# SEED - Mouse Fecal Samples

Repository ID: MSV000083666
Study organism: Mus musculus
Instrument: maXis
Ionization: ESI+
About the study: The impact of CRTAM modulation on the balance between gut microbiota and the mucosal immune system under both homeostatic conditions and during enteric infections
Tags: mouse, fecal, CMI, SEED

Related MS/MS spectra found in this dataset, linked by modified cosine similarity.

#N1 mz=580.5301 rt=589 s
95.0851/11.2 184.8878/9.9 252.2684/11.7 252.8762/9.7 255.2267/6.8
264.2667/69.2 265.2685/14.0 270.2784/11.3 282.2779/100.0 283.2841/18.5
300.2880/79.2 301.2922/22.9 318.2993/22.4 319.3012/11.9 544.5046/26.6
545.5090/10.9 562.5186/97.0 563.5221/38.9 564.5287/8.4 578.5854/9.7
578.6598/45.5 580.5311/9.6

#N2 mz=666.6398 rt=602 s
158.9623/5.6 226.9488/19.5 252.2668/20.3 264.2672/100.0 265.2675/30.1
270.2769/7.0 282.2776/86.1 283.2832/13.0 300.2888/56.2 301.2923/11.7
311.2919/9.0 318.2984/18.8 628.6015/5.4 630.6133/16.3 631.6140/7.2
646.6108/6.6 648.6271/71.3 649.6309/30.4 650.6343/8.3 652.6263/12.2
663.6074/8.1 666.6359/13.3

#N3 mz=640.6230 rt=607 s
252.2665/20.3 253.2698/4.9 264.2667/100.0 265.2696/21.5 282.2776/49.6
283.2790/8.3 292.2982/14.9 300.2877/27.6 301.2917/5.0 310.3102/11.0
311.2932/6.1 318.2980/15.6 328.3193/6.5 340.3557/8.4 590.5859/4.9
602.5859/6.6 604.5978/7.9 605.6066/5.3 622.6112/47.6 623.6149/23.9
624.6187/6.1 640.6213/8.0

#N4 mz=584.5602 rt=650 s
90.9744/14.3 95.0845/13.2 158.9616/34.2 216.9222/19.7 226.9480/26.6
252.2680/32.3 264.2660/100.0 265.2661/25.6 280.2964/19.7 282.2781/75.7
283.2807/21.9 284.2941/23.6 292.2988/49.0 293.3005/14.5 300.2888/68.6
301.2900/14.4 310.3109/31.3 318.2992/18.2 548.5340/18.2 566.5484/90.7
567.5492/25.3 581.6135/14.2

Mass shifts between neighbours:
N1 to N2: +86.1097, +C6H14
N3 to N2: +26.0167, +C2H2
N4 to N2: +82.0796, +C6H10

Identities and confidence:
N1: Ion C36H70NO4+, likely [M+H]+ of C36H69NO4; structure open.
N2: Ion C42H84NO4+, likely [M+H]+ of C42H83NO4; structure open. Class: Sphingolipids.
N3: Fragment formulas: 622.6112 C40H80NO3+, 282.2776 C18H36NO+, 264.2667 C18H34N+. Composition C40H82NO4+; not identified further. Class: Sphingolipids.
N4: Composition C36H74NO4+; not identified further.
